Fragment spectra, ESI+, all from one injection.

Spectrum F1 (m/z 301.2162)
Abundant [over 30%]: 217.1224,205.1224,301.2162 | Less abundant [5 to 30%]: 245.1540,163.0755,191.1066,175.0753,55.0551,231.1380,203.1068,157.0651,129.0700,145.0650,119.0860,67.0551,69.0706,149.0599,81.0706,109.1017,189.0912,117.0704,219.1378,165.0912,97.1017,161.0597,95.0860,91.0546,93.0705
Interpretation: The ion is C20H29O2+. Class: Prenol lipids. (p = 1.00). CE 27.5.
Peak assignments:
- 301.2162 C20H29O2+ precursor
- 245.1540 C16H21O2+ (C4H8 lost)
- 231.1380 C15H19O2+ (C5H10 lost)
- 219.1378 C14H19O2+ (C6H10 lost)
- 217.1224 C14H17O2+ (C6H12 lost)
- 205.1224 C13H17O2+ (C7H12 lost)
- 203.1068 C13H15O2+ (C7H14 lost)
- 191.1066 C12H15O2+
- 189.0912 C12H13O2+
- 175.0753 C11H11O2+
- 165.0912 C10H13O2+
- 163.0755 C10H11O2+
- 161.0597 C10H9O2+
- 157.0651 C11H9O+
- 149.0599 C9H9O2+
- 145.0650 C10H9O+
- 129.0700 C10H9+
- 119.0860 C9H11+
- 117.0704 C9H9+
- 109.1017 C8H13+
- 97.1017 C7H13+
- 95.0860 C7H11+
- 93.0705 C7H9+
- 91.0546 C7H7+
- 81.0706 C6H9+
- 69.0706 C5H9+
- 67.0551 C5H7+
- 55.0551 C4H7+
Possible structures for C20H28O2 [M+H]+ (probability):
- Sugiol, CC(C)c1cc2c(cc1O)C1(C)CCCC(C)(C)C1CC2=O, p=6%
- CC(C)c1cc2c3c(c1O)OC1CCC(C)(C)C(CC2)C31C, p=4%
- other, p=90%

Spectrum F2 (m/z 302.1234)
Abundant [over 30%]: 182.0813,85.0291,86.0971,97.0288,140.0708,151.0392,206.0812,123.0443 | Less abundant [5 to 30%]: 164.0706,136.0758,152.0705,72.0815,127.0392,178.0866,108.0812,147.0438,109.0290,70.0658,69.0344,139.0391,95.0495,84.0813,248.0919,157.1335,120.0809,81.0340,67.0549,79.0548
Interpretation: Ion C13H20NO7+, likely [M+H]+ of C13H19NO7; structure open. (p = 0.94). CE 27.5.
Peak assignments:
- 248.0919 C13H14NO4+ (3 H2O lost)
- 206.0812 C11H12NO3+ (C2H8O4 lost)
- 182.0813 C9H12NO3+
- 178.0866 C10H12NO2+
- 164.0706 C9H10NO2+
- 152.0705 C8H10NO2+
- 151.0392 C8H7O3+
- 147.0438 C9H7O2+
- 140.0708 C7H10NO2+
- 139.0391 C7H7O3+
- 136.0758 C8H10NO+
- 127.0392 C6H7O3+
- 123.0443 C7H7O2+
- 120.0809 C8H10N+
- 109.0290 C6H5O2+
- 108.0812 C7H10N+
- 97.0288 C5H5O2+
- 95.0495 C6H7O+
- 86.0971 C5H12N+
- 85.0291 C4H5O2+
- 84.0813 C5H10N+
- 81.0340 C5H5O+
- 79.0548 C6H7+
- 72.0815 C4H10N+
- 70.0658 C4H8N+
- 69.0344 C4H5O+
- 67.0549 C5H7+
Possible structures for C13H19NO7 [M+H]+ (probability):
- CCC1=C(C)C(=O)N(C2OC(CO)C(O)C(O)C2O)C1=O, p=35%
- other, p=65%

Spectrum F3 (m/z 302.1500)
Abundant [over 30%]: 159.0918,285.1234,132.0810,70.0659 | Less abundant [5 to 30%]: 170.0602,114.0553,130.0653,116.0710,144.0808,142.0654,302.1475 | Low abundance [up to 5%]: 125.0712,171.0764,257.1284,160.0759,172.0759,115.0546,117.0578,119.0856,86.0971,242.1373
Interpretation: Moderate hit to trp-pro, NC(Cc1c[nH]c2ccccc12)C(=O)N1CCCC1C(=O)O; C16H19N3O3 as [M+H]+. The formula is firmer than the structure. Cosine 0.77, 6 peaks. CE 27.5.
Peak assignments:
- 302.1475 C16H20N3O3+ precursor
- 285.1234 C16H17N2O3+ (NH3 lost)
- 257.1284 C15H17N2O2+ (CH3NO lost)
- 170.0602 C11H8NO+
- 159.0918 C10H11N2+
- 144.0808 C10H10N+
- 132.0810 C9H10N+

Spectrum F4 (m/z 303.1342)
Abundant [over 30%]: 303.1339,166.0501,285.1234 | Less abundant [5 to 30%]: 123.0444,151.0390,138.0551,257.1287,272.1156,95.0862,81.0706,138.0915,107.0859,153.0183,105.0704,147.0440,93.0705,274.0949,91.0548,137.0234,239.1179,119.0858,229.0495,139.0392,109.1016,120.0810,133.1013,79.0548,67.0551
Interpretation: Ion C16H19N2O4+, likely [M+H]+ of C16H18N2O4; structure open. (p = 0.75). CE 27.5.
Peak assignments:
- 303.1339 C16H19N2O4+ precursor
- 285.1234 C16H17N2O3+ (H2O lost)
- 274.0949 C14H14N2O4+•
- 272.1156 C15H16N2O3+•
- 257.1287 C15H17N2O2+ (CH2O2 lost)
- 239.1179 C15H15N2O+ (CH2O2 + H2O lost)
- 229.0495 C13H9O4+ (C3H10N2 lost)
- 166.0501 C8H8NO3+
- 153.0183 C7H5O4+
- 151.0390 C8H7O3+
- 147.0440 C9H7O2+
- 139.0392 C7H7O3+
- 138.0915 C8H12NO+
- 138.0551 C7H8NO2+
- 137.0234 C7H5O3+
- 133.1013 C10H13+
- 123.0444 C7H7O2+
- 120.0810 C8H10N+
- 119.0858 C9H11+
- 109.1016 C8H13+
- 107.0859 C8H11+
- 105.0704 C8H9+
- 95.0862 C7H11+
- 93.0705 C7H9+
- 91.0548 C7H7+
- 81.0706 C6H9+
- 79.0548 C6H7+
- 67.0551 C5H7+

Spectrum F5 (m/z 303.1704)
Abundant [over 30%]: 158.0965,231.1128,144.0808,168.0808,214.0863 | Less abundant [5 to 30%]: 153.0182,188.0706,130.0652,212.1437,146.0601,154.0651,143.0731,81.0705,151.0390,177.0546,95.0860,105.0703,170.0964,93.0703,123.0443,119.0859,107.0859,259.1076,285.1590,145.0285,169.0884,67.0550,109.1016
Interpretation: Level 4: C17H22N2O3 | [M+H]+. CE 27.5.
Peak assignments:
- 259.1076 C14H15N2O3+ (C3H8 lost)
- 231.1128 C13H15N2O2+ (C4H8O lost)
- 214.0863 C13H12NO2+ (C4H11NO lost)
- 212.1437 C15H18N+ (C2H5NO3 lost)
- 188.0706 C11H10NO2+
- 177.0546 C10H9O3+
- 170.0964 C12H12N+
- 168.0808 C12H10N+
- 158.0965 C11H12N+
- 154.0651 C11H8N+
- 151.0390 C8H7O3+
- 146.0601 C9H8NO+
- 145.0285 C9H5O2+
- 144.0808 C10H10N+
- 143.0731 C10H9N+•
- 130.0652 C9H8N+
- 123.0443 C7H7O2+
- 119.0859 C9H11+
- 109.1016 C8H13+
- 107.0859 C8H11+
- 105.0703 C8H9+
- 95.0860 C7H11+
- 93.0703 C7H9+
- 81.0705 C6H9+
- 67.0550 C5H7+

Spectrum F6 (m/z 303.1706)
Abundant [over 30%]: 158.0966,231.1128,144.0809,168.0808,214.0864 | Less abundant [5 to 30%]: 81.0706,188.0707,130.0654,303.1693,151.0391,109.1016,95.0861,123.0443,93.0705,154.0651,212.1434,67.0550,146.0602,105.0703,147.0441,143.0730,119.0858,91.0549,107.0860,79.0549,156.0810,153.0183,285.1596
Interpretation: Formula C17H22N2O3 ([M+H]+), rings plus double bonds: 8. No structure assigned. CE 27.5.
Peak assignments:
- 303.1693 C17H23N2O3+ precursor
- 285.1596 C17H21N2O2+ (H2O lost)
- 231.1128 C13H15N2O2+ (C4H8O lost)
- 214.0864 C13H12NO2+ (C4H11NO lost)
- 212.1434 C15H18N+ (C2H5NO3 lost)
- 188.0707 C11H10NO2+
- 168.0808 C12H10N+
- 158.0966 C11H12N+
- 156.0810 C11H10N+
- 154.0651 C11H8N+
- 151.0391 C8H7O3+
- 147.0441 C9H7O2+
- 146.0602 C9H8NO+
- 144.0809 C10H10N+
- 143.0730 C10H9N+•
- 130.0654 C9H8N+
- 123.0443 C7H7O2+
- 119.0858 C9H11+
- 109.1016 C8H13+
- 107.0860 C8H11+
- 105.0703 C8H9+
- 95.0861 C7H11+
- 93.0705 C7H9+
- 91.0549 C7H7+
- 81.0706 C6H9+
- 79.0549 C6H7+
- 67.0550 C5H7+

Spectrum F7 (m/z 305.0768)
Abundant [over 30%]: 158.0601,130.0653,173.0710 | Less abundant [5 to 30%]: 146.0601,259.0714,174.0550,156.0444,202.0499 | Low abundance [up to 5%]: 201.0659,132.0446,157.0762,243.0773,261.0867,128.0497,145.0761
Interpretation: Ion C14H13N2O6+, likely [M+H]+ of C14H12N2O6; structure open. (p = 0.88). CE 27.5.
Peak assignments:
- 259.0714 C13H11N2O4+ (CH2O2 lost)
- 202.0499 C11H8NO3+
- 174.0550 C10H8NO2+
- 173.0710 C10H9N2O+
- 158.0601 C10H8NO+
- 156.0444 C10H6NO+
- 146.0601 C9H8NO+
- 130.0653 C9H8N+

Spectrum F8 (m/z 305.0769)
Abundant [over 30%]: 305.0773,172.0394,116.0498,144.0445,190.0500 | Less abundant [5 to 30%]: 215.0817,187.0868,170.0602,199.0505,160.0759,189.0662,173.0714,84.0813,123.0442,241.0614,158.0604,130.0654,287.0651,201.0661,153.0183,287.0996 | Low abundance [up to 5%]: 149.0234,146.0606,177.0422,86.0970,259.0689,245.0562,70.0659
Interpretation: Ion C14H13N2O6+, likely [M+H]+ of C14H12N2O6; structure open. (p = 0.97). CE 27.5.
Peak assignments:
- 305.0773 C14H13N2O6+ precursor
- 245.0562 C12H9N2O4+ (C2H4O2 lost)
- 241.0614 C13H9N2O3+ (CH2O2 + H2O lost)
- 215.0817 C12H11N2O2+ (C2H2O4 lost)
- 201.0661 C11H9N2O2+
- 199.0505 C11H7N2O2+
- 190.0500 C10H8NO3+
- 189.0662 C10H9N2O2+
- 187.0868 C11H11N2O+
- 173.0714 C10H9N2O+
- 172.0394 C10H6NO2+
- 170.0602 C11H8NO+
- 160.0759 C10H10NO+
- 158.0604 C10H8NO+
- 153.0183 C7H5O4+
- 149.0234 C8H5O3+
- 146.0606 C9H8NO+
- 144.0445 C9H6NO+
- 130.0654 C9H8N+
- 123.0442 C7H7O2+
- 116.0498 C8H6N+
- 70.0659 C4H8N+
Possible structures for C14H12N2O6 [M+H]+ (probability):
- 2-(2-oxo-1,2-dihydroquinoline-4-carboxamido)succinic acid, O=C(O)CC(NC(=O)c1cc(O)nc2ccccc12)C(=O)O, p=30%
- other, p=70%

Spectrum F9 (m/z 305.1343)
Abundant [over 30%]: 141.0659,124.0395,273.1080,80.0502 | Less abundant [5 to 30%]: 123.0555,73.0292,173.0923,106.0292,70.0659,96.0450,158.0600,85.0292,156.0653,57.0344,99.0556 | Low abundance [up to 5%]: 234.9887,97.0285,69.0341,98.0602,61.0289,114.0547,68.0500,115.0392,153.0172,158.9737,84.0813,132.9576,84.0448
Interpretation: Ion C12H21N2O7+, likely [M+H]+ of C12H20N2O7; structure open. (p = 0.96). CE 27.5.
Peak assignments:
- 273.1080 C11H17N2O6+ (CH4O lost)
- 173.0923 C7H13N2O3+
- 158.0600 C10H8NO+
- 156.0653 C7H10NO3+
- 141.0659 C6H9N2O2+
- 124.0395 C6H6NO2+
- 123.0555 C6H7N2O+
- 114.0547 C5H8NO2+
- 106.0292 C6H4NO+
- 99.0556 C4H7N2O+
- 98.0602 C5H8NO+
- 97.0285 C5H5O2+
- 96.0450 C5H6NO+
- 85.0292 C4H5O2+
- 80.0502 C5H6N+
- 73.0292 C3H5O2+
- 70.0659 C4H8N+
- 69.0341 C4H5O+
- 61.0289 C2H5O2+
- 57.0344 C3H5O+

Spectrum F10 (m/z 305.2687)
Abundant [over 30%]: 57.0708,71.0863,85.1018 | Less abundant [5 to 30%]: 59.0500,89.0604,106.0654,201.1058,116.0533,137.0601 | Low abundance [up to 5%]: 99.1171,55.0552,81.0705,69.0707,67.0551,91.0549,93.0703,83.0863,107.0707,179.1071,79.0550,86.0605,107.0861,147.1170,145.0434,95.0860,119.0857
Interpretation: Ion C17H37O4+, likely [M+H]+ of C17H36O4; structure open. Class: Organooxygen compounds. (p = 0.97). CE 27.5.
Peak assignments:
- 99.1171 C7H15+
- 85.1018 C6H13+
- 81.0705 C6H9+
- 71.0863 C5H11+
- 59.0500 C3H7O+
- 57.0708 C4H9+
- 55.0552 C4H7+
Possible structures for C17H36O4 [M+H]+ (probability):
- 2-[2-(2-undecoxyethoxy)ethoxy]ethanol, CCCCCCCCCCCOCCOCCOCCO, p=17%
- 2-[2-[2-(8-methyldecoxy)ethoxy]ethoxy]ethanol, CCC(C)CCCCCCCOCCOCCOCCO, p=13%
- other, p=70%

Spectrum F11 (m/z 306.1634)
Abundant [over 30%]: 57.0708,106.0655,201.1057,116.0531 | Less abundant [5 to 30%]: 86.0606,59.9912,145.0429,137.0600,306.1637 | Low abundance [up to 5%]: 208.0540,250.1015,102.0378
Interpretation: C16H23N3OS, seen as [M+H]+. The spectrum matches buprofezin, CC(C)N1C(=O)N(c2ccccc2)CSC1=NC(C)(C)C (MSI level 2). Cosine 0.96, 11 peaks. CE 27.5.
Peak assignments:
- 306.1637 C16H24N3OS+ precursor
- 250.1015 C12H16N3OS+ (C4H8 lost)
- 208.0540 C9H10N3OS+ (C7H14 lost)
- 201.1057 C9H17N2OS+
- 145.0429 C5H9N2OS+
- 116.0531 C5H10NS+
- 106.0655 C7H8N+
- 102.0378 C4H8NS+
- 86.0606 C4H8NO+
- 59.9912 CH2NS+
- 57.0708 C4H9+

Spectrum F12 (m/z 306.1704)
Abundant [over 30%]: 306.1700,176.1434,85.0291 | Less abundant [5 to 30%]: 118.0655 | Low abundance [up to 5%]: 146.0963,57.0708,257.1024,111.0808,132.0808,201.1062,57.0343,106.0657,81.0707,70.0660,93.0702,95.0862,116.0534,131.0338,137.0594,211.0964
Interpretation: The ion is C17H24NO4+. (p = 0.99). CE 27.5.
Peak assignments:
- 306.1700 C17H24NO4+ precursor
- 176.1434 C12H18N+
- 146.0963 C10H12N+
- 132.0808 C9H10N+
- 118.0655 C8H8N+
- 111.0808 C7H11O+
- 85.0291 C4H5O2+
- 57.0708 C4H9+

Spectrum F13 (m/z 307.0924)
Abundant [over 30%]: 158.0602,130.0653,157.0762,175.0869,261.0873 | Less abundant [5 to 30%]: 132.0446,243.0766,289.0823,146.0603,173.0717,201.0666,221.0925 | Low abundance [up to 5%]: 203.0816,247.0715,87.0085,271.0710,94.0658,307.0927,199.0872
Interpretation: Ion C14H15N2O6+, likely [M+H]+ of C14H14N2O6; structure open. (p = 0.98). CE 27.5.
Peak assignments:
- 307.0927 C14H15N2O6+ precursor
- 289.0823 C14H13N2O5+ (H2O lost)
- 261.0873 C13H13N2O4+ (CH2O2 lost)
- 243.0766 C13H11N2O3+ (CH2O2 + H2O lost)
- 221.0925 C11H13N2O3+ (C3H2O3 lost)
- 203.0816 C11H11N2O2+
- 201.0666 C11H9N2O2+
- 175.0869 C10H11N2O+
- 173.0717 C10H9N2O+
- 158.0602 C10H8NO+
- 157.0762 C10H9N2+
- 146.0603 C9H8NO+
- 132.0446 C8H6NO+
- 130.0653 C9H8N+

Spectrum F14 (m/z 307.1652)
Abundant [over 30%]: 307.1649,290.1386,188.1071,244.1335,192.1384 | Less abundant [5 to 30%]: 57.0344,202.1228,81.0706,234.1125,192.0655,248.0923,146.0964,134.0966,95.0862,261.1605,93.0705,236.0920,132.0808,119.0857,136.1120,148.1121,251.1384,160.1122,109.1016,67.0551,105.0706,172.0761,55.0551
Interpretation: The ion is C16H23N2O4+. (p = 0.97). CE 27.5.
Peak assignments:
- 307.1649 C16H23N2O4+ precursor
- 290.1386 C16H20NO4+ (NH3 lost)
- 261.1605 C15H21N2O2+ (CH2O2 lost)
- 251.1384 C13H19N2O3+ (C3H4O lost)
- 248.0923 C13H14NO4+ (C3H9N lost)
- 244.1335 C15H18NO2+ (CH5NO2 lost)
- 236.0920 C12H14NO4+ (C4H9N lost)
- 234.1125 C13H16NO3+ (C3H7NO lost)
- 202.1228 C13H16NO+
- 192.1384 C12H18NO+
- 192.0655 C10H10NO3+
- 188.1071 C12H14NO+
- 172.0761 C11H10NO+
- 160.1122 C11H14N+
- 148.1121 C10H14N+
- 146.0964 C10H12N+
- 136.1120 C9H14N+
- 134.0966 C9H12N+
- 132.0808 C9H10N+
- 119.0857 C9H11+
- 109.1016 C8H13+
- 105.0706 C8H9+
- 95.0862 C7H11+
- 93.0705 C7H9+
- 81.0706 C6H9+
- 67.0551 C5H7+
- 57.0344 C3H5O+
- 55.0551 C4H7+

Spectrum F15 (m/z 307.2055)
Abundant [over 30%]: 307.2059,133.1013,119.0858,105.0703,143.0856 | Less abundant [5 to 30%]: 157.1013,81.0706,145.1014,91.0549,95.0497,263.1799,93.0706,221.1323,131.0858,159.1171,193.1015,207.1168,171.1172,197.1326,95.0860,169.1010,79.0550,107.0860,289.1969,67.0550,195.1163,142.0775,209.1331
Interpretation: Best ion formula, uncertain: C22H27O+. (p = 0.81). CE 27.5.
Peak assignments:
- 307.2059 C22H27O+ precursor
- 263.1799 C20H23+ (C2H4O lost)
- 221.1323 C17H17+ (C5H10O lost)
- 209.1331 C16H17+ (C6H10O lost)
- 207.1168 C16H15+
- 197.1326 C15H17+
- 195.1163 C15H15+
- 193.1015 C15H13+
- 171.1172 C13H15+
- 169.1010 C13H13+
- 159.1171 C12H15+
- 157.1013 C12H13+
- 145.1014 C11H13+
- 143.0856 C11H11+
- 142.0775 C11H10+•
- 133.1013 C10H13+
- 131.0858 C10H11+
- 119.0858 C9H11+
- 107.0860 C8H11+
- 105.0703 C8H9+
- 95.0860 C7H11+
- 95.0497 C6H7O+
- 93.0706 C7H9+
- 91.0549 C7H7+
- 81.0706 C6H9+
- 79.0550 C6H7+
- 67.0550 C5H7+

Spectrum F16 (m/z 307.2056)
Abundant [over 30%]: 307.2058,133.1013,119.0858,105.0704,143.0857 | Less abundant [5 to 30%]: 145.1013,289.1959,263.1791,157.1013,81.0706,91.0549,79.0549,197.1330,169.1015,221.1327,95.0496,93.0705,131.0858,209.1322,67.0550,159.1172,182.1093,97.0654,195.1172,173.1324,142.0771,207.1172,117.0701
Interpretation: Best ion formula, uncertain: C22H27O+. (p = 0.81). CE 27.5.
Peak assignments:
- 307.2058 C22H27O+ precursor
- 289.1959 C22H25+ (H2O lost)
- 263.1791 C20H23+ (C2H4O lost)
- 221.1327 C17H17+ (C5H10O lost)
- 209.1322 C16H17+ (C6H10O lost)
- 207.1172 C16H15+
- 197.1330 C15H17+
- 195.1172 C15H15+
- 182.1093 C14H14+•
- 173.1324 C13H17+
- 169.1015 C13H13+
- 159.1172 C12H15+
- 157.1013 C12H13+
- 145.1013 C11H13+
- 143.0857 C11H11+
- 142.0771 C11H10+•
- 133.1013 C10H13+
- 131.0858 C10H11+
- 119.0858 C9H11+
- 117.0701 C9H9+
- 105.0704 C8H9+
- 97.0654 C6H9O+
- 95.0496 C6H7O+
- 93.0705 C7H9+
- 91.0549 C7H7+
- 81.0706 C6H9+
- 79.0549 C6H7+
- 67.0550 C5H7+

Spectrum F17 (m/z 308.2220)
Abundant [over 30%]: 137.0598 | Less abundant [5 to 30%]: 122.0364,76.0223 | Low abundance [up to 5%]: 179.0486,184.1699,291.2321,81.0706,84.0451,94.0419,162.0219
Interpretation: [M+H]+ of Dihydrocapsaicin (C18H29NO3); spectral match. COc1cc(CNC(=O)CCCCCCC(C)C)ccc1O Could also be n-vanillyldecanamide (CCCCCCCCCC(=O)NCc1ccc(O)c(OC)c1). (Benzenoids / Phenols). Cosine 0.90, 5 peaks. CE 27.5.
Peak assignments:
- 184.1699 C11H22NO+
- 137.0598 C8H9O2+
- 81.0706 C6H9+

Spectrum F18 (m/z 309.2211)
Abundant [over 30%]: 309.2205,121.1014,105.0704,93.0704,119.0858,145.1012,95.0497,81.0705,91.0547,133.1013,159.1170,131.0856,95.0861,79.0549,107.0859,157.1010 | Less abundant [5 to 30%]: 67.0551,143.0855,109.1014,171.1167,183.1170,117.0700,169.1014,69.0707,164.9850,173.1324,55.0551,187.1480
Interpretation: The ion is C22H29O+. (p = 0.97). CE 27.5.
Peak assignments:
- 309.2205 C22H29O+ precursor
- 187.1480 C14H19+
- 183.1170 C14H15+
- 173.1324 C13H17+
- 171.1167 C13H15+
- 169.1014 C13H13+
- 159.1170 C12H15+
- 157.1010 C12H13+
- 145.1012 C11H13+
- 143.0855 C11H11+
- 133.1013 C10H13+
- 131.0856 C10H11+
- 121.1014 C9H13+
- 119.0858 C9H11+
- 117.0700 C9H9+
- 109.1014 C8H13+
- 107.0859 C8H11+
- 105.0704 C8H9+
- 95.0861 C7H11+
- 95.0497 C6H7O+
- 93.0704 C7H9+
- 91.0547 C7H7+
- 81.0705 C6H9+
- 79.0549 C6H7+
- 69.0707 C5H9+
- 67.0551 C5H7+
- 55.0551 C4H7+

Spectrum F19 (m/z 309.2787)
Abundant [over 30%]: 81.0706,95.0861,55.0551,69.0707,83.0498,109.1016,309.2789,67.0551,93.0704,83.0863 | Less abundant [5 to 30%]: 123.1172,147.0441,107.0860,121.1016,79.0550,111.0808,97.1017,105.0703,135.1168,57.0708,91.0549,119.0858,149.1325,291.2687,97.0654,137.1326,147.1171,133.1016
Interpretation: The ion is C20H37O2+. Class: Fatty Acyls. (p = 1.00). CE 27.5.
Peak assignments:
- 309.2789 C20H37O2+ precursor
- 291.2687 C20H35O+ (H2O lost)
- 149.1325 C11H17+
- 147.1171 C11H15+
- 137.1326 C10H17+
- 135.1168 C10H15+
- 133.1016 C10H13+
- 123.1172 C9H15+
- 121.1016 C9H13+
- 119.0858 C9H11+
- 111.0808 C7H11O+
- 109.1016 C8H13+
- 107.0860 C8H11+
- 105.0703 C8H9+
- 97.1017 C7H13+
- 97.0654 C6H9O+
- 95.0861 C7H11+
- 93.0704 C7H9+
- 91.0549 C7H7+
- 83.0863 C6H11+
- 83.0498 C5H7O+
- 81.0706 C6H9+
- 79.0550 C6H7+
- 69.0707 C5H9+
- 67.0551 C5H7+
- 57.0708 C4H9+
- 55.0551 C4H7+

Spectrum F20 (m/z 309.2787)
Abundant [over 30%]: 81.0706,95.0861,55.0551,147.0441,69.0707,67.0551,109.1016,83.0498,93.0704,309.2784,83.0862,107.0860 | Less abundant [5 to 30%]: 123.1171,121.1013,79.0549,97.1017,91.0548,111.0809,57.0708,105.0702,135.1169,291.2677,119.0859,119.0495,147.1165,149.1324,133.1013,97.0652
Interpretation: The ion is C20H37O2+. Class: Fatty Acyls. (p = 1.00). CE 27.5.
Peak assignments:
- 309.2784 C20H37O2+ precursor
- 149.1324 C11H17+
- 147.1165 C11H15+
- 135.1169 C10H15+
- 133.1013 C10H13+
- 123.1171 C9H15+
- 121.1013 C9H13+
- 119.0859 C9H11+
- 111.0809 C7H11O+
- 109.1016 C8H13+
- 107.0860 C8H11+
- 105.0702 C8H9+
- 97.1017 C7H13+
- 97.0652 C6H9O+
- 95.0861 C7H11+
- 93.0704 C7H9+
- 91.0548 C7H7+
- 83.0862 C6H11+
- 83.0498 C5H7O+
- 81.0706 C6H9+
- 79.0549 C6H7+
- 69.0707 C5H9+
- 67.0551 C5H7+
- 57.0708 C4H9+
- 55.0551 C4H7+

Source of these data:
Study organism: Tamarindus indica
Mass spectrometer: Q Exactive
Dataset: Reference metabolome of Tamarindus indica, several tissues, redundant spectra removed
